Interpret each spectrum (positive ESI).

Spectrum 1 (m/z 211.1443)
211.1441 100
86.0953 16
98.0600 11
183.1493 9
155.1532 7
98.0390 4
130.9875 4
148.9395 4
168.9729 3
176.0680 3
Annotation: Composition C11H19N2O2+; not identified further. (p = 0.99). It comes off at 365 s.
Peak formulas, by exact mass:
  86.0953 = C5H12N+
  98.0600 = C5H8NO+
  155.1532 = C9H19N2+ (C2O2 lost)
  183.1493 = C10H19N2O+ (CO lost)
  211.1441 = C11H19N2O2+ (precursor)
Possible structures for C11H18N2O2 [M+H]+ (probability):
  Cyclo(proline-leucine), CC(C)CC1NC(=O)C2CCCN2C1=O (0.09)
  CCCCC1NC(=O)C2CCCN2C1=O (0.04)
  something else (0.87)

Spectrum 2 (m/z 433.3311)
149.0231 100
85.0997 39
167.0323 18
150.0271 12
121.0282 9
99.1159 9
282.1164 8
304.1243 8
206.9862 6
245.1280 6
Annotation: Composition C27H45O4+; not identified further. (p = 1.00). It comes off at 488 s.
Peak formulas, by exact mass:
  99.1159 = C7H15+
  121.0282 = C7H5O2+
  149.0231 = C8H5O3+
  167.0323 = C8H7O4+

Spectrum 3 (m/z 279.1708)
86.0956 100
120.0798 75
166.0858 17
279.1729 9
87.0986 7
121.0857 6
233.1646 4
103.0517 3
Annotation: Tentative: H-Leu-Phe-OH (C15H22N2O3, [M+H]+), CC(C)CC(N)C(=O)NC(Cc1ccccc1)C(=O)O, or a close isomer. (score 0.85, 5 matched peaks). It comes off at 147 s.
Peak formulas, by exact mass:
  86.0956 = C5H12N+
  120.0798 = C8H10N+
  166.0858 = C9H12NO2+

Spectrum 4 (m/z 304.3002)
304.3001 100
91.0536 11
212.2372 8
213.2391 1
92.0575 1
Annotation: Benzododecinium, CCCCCCCCCCCC[N+](C)(C)Cc1ccccc1 or a close isomer (C21H38N, [M]+). (p = 0.96). It comes off at 255 s.
Peak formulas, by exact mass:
  91.0536 = C7H7+
  212.2372 = C14H30N+ (C7H8 lost)
  304.3001 = C21H38N+ (precursor)
Possible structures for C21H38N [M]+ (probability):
  Benzododecinium, CCCCCCCCCCCC[N+](C)(C)Cc1ccccc1 (0.48)
  something else (0.52)

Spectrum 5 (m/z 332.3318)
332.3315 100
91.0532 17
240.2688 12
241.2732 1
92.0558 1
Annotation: Benzyl-dimethyl-tetradecylammonium, CCCCCCCCCCCCCC[N+](C)(C)Cc1ccccc1 or a close isomer (C23H42N, [M]+). (p = 0.96). It comes off at 289 s.
Peak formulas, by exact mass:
  91.0532 = C7H7+
  332.3315 = C23H42N+ (precursor)
Possible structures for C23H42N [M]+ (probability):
  Benzyl-dimethyl-tetradecylammonium, CCCCCCCCCCCCCC[N+](C)(C)Cc1ccccc1 (0.96)
  something else (0.04)

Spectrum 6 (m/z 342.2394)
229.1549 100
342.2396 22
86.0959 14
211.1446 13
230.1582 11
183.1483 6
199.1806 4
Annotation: [M+H]+ of diprotin A (C17H31N3O4); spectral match. CCC(C)C(N)C(=O)N1CCCC1C(=O)NC(C(=O)O)C(C)CC A positional isomer or stereoisomer could give the same spectrum. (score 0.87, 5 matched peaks). It comes off at 146 s.
Peak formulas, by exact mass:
  86.0959 = C5H12N+
  183.1483 = C10H19N2O+
  342.2396 = C17H32N3O4+ (precursor)

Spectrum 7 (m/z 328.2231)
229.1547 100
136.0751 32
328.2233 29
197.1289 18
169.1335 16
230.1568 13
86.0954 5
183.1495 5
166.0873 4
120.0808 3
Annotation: Likely formula C16H29N3O4 ([M+H]+, ion C16H30N3O4+). (p = 1.00). It comes off at 137 s.
Peak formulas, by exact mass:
  86.0954 = C5H12N+
  136.0751 = C8H10NO+
  169.1335 = C9H17N2O+
  229.1547 = C11H21N2O3+ (C5H9NO lost)
  328.2233 = C16H30N3O4+ (precursor)
Possible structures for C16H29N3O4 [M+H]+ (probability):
  Diprotin B, CC(C)CC(NC(=O)C1CCCN1C(=O)C(N)C(C)C)C(=O)O (0.44)
  CCC(C)C(NC(=O)C1CCCN1C(=O)C(N)C(C)C)C(=O)O (0.30)
  something else (0.26)

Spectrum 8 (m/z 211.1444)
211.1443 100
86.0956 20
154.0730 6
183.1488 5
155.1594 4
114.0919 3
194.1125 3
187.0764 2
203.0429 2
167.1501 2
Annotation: Composition C11H19N2O2+; not identified further. (p = 0.98). It comes off at 281 s.
Peak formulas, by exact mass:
  86.0956 = C5H12N+
  154.0730 = C7H10N2O2+•
  183.1488 = C10H19N2O+ (CO lost)
  211.1443 = C11H19N2O2+ (precursor)
Possible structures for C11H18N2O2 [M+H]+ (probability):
  CCCCC1NC(=O)C2CCCN2C1=O (0.14)
  Cyclo(proline-leucine), CC(C)CC1NC(=O)C2CCCN2C1=O (0.12)
  something else (0.74)

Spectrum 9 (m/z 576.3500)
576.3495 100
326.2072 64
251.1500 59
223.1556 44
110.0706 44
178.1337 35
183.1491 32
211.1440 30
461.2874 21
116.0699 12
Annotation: Likely formula C28H45N7O6 ([M+H]+, ion C28H46N7O6+). (p = 0.99). It comes off at 150 s.
Peak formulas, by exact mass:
  110.0706 = C5H8N3+
  116.0699 = C5H10NO2+
  178.1337 = C10H16N3+
  183.1491 = C10H19N2O+
  211.1440 = C11H19N2O2+
  223.1556 = C13H21NO2+•
  251.1500 = C12H19N4O2+
  576.3495 = C28H46N7O6+ (precursor)
Possible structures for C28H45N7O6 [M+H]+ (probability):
  CC(C)CC(NC(=O)C1CCCN1C(=O)C(CC(C)C)NC(=O)C(N)Cc1cnc[nH]1)C(=O)N1CCCC1C(=O)O (0.13)
  CCC(C)C(NC(=O)C1CCCN1C(=O)C(NC(=O)C(N)Cc1cnc[nH]1)C(C)CC)C(=O)N1CCCC1C(=O)O (in silico) (0.04)
  CCC(C)C(NC(=O)C(N)Cc1cnc[nH]1)C(=O)N1CCCC1C(=O)NC(CC(C)C)C(=O)N1CCCC1C(=O)O (in silico) (0.03)
  something else (0.80)

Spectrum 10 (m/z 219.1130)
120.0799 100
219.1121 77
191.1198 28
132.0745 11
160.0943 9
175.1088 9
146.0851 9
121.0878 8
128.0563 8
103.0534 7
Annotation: Likely formula C12H14N2O2 ([M+H]+, ion C12H15N2O2+). (p = 0.91). It comes off at 138 s.
Peak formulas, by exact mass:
  103.0534 = C8H7+
  120.0799 = C8H10N+ (C4H5NO2 lost)
  219.1121 = C12H15N2O2+ (precursor)

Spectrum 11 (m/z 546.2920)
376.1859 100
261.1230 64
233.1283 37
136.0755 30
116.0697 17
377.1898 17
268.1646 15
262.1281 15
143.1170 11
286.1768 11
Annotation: Likely formula C27H39N5O7 ([M+H]+, ion C27H40N5O7+). (p = 0.98). It comes off at 145 s.
Peak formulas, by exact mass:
  116.0697 = C5H10NO2+
  136.0755 = C8H10NO+
  143.1170 = C7H15N2O+
  233.1283 = C13H17N2O2+
  261.1230 = C14H17N2O3+
  268.1646 = C13H22N3O3+
  376.1859 = C19H26N3O5+
Possible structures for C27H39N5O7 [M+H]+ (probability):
  CC(N)C(=O)NC(C(=O)N1CCCC1C(=O)NC(Cc1ccc(O)cc1)C(=O)N1CCCC1C(=O)O)C(C)C (0.09)
  CCC(C)C(NC(=O)CN)C(=O)N1CCCC1C(=O)NC(Cc1ccc(O)cc1)C(=O)N1CCCC1C(=O)O (in silico) (0.03)
  something else (0.88)

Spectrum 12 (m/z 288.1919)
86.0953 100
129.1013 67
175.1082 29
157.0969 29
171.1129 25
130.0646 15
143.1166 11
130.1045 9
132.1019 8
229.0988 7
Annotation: Likely formula C13H25N3O4 ([M+H]+, ion C13H26N3O4+). (p = 0.97). It comes off at 122 s.
Peak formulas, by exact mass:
  86.0953 = C5H12N+
  129.1013 = C6H13N2O+
  130.0646 = C9H8N+
  132.1019 = C6H14NO2+
  143.1166 = C7H15N2O+
  157.0969 = C7H13N2O2+
  171.1129 = C8H15N2O2+
Possible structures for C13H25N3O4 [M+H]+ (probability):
  Gly-Val-Leu, CC(C)CC(NC(=O)C(NC(=O)CN)C(C)C)C(=O)O (0.10)
  Gly-Leu-Val, CC(C)CC(NC(=O)CN)C(=O)NC(C(=O)O)C(C)C (0.08)
  Leu-Gly-Val, CC(C)CC(N)C(=O)NCC(=O)NC(C(=O)O)C(C)C (0.07)
  Gly-Ile-Val, CCC(C)C(NC(=O)CN)C(=O)NC(C(=O)O)C(C)C (0.06)
  Gly-Val-Ile, CCC(C)C(NC(=O)C(NC(=O)CN)C(C)C)C(=O)O (0.05)
  something else (0.64)

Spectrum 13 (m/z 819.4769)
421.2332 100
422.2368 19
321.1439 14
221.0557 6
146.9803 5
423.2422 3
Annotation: Composition C36H78NaO14P2+; not identified further. (p = 0.99). It comes off at 294 s.

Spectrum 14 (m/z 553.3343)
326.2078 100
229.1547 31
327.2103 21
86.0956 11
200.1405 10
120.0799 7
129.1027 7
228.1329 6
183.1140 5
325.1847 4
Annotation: Likely formula C26H44N6O7 ([M+H]+, ion C26H45N6O7+). (p = 0.96). It comes off at 154 s.
Peak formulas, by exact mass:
  86.0956 = C5H12N+
  120.0799 = C8H10N+
  129.1027 = C6H13N2O+
  228.1329 = C10H18N3O3+
  229.1547 = C11H21N2O3+
Possible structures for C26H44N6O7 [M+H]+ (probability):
  CCC(C)C(NC(=O)C(N)CC(N)=O)C(=O)N1CCCC1C(=O)N1CCCC1C(=O)NC(CC(C)C)C(=O)O (0.30)
  CCC(C)C(NC(=O)C1CCCN1C(=O)C1CCCN1C(=O)C(NC(=O)C(N)CC(N)=O)C(C)CC)C(=O)O (in silico) (0.08)
  something else (0.62)

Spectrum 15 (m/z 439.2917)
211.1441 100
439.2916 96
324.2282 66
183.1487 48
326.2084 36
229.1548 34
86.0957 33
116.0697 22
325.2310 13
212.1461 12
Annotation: Likely formula C22H38N4O5 ([M+H]+, ion C22H39N4O5+). Class: Polypeptides. (p = 0.98). It comes off at 156 s.
Peak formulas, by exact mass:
  86.0957 = C5H12N+
  116.0697 = C5H10NO2+
  183.1487 = C10H19N2O+
  211.1441 = C11H19N2O2+
  439.2916 = C22H39N4O5+ (precursor)
Possible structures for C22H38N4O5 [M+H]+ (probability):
  CC(C)CC(N)C(=O)N1CCCC1C(=O)NC(CC(C)C)C(=O)N1CCCC1C(=O)O (in silico) (0.07)
  CCC(C)C(N)C(=O)N1CCCC1C(=O)NC(CC(C)C)C(=O)N1CCCC1C(=O)O (in silico) (0.04)
  CCC(C)C(NC(=O)C1CCCN1C(=O)C(N)CC(C)C)C(=O)N1CCCC1C(=O)O (in silico) (0.03)
  something else (0.86)

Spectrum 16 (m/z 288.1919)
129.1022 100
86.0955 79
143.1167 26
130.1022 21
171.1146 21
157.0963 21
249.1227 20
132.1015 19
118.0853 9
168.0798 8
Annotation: Likely formula C13H25N3O4 ([M+H]+, ion C13H26N3O4+). (p = 0.91). It comes off at 122 s.
Peak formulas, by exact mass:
  86.0955 = C5H12N+
  118.0853 = C5H12NO2+
  129.1022 = C6H13N2O+
  132.1015 = C6H14NO2+
  143.1167 = C7H15N2O+
  157.0963 = C7H13N2O2+
Possible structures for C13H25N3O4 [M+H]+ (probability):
  Gly-Val-Leu, CC(C)CC(NC(=O)C(NC(=O)CN)C(C)C)C(=O)O (0.10)
  Gly-Leu-Val, CC(C)CC(NC(=O)CN)C(=O)NC(C(=O)O)C(C)C (0.08)
  Leu-Gly-Val, CC(C)CC(N)C(=O)NCC(=O)NC(C(=O)O)C(C)C (0.07)
  Gly-Ile-Val, CCC(C)C(NC(=O)CN)C(=O)NC(C(=O)O)C(C)C (0.06)
  Gly-Val-Ile, CCC(C)C(NC(=O)C(NC(=O)CN)C(C)C)C(=O)O (0.05)
  something else (0.64)

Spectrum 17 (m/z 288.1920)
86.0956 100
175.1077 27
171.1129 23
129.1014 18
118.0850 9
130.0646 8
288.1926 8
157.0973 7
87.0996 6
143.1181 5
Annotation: Likely formula C13H25N3O4 ([M+H]+, ion C13H26N3O4+). (p = 0.99). It comes off at 123 s.
Peak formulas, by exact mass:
  86.0956 = C5H12N+
  118.0850 = C5H12NO2+
  129.1014 = C6H13N2O+
  130.0646 = C9H8N+
  143.1181 = C7H15N2O+
  157.0973 = C7H13N2O2+
  171.1129 = C8H15N2O2+
  175.1077 = C7H15N2O3+
  288.1926 = C13H26N3O4+ (precursor)
Possible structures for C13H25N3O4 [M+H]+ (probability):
  Gly-Val-Leu, CC(C)CC(NC(=O)C(NC(=O)CN)C(C)C)C(=O)O (0.10)
  Gly-Leu-Val, CC(C)CC(NC(=O)CN)C(=O)NC(C(=O)O)C(C)C (0.08)
  Leu-Gly-Val, CC(C)CC(N)C(=O)NCC(=O)NC(C(=O)O)C(C)C (0.07)
  Gly-Ile-Val, CCC(C)C(NC(=O)CN)C(=O)NC(C(=O)O)C(C)C (0.06)
  Gly-Val-Ile, CCC(C)C(NC(=O)C(NC(=O)CN)C(C)C)C(=O)O (0.05)
  something else (0.64)

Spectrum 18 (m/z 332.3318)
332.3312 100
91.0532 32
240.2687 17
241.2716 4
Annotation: Benzyl-dimethyl-tetradecylammonium, CCCCCCCCCCCCCC[N+](C)(C)Cc1ccccc1 or a close isomer (C23H42N, [M]+). (p = 0.96). It comes off at 291 s.
Peak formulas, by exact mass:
  91.0532 = C7H7+
  332.3312 = C23H42N+ (precursor)
Possible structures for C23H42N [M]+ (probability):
  Benzyl-dimethyl-tetradecylammonium, CCCCCCCCCCCCCC[N+](C)(C)Cc1ccccc1 (0.96)
  something else (0.04)

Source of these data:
Study organism: Homo sapiens
Instrument: maXis
Strain: Clostridium orbiscindens 1 3 50AFAA
Material: culture supernatant
Medium: reinforced clostridial medium
Method: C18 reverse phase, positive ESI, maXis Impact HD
Extract: SPE, 100% methanol elution
Setting: anaerobic
Title: HMP cultures full set
Accession: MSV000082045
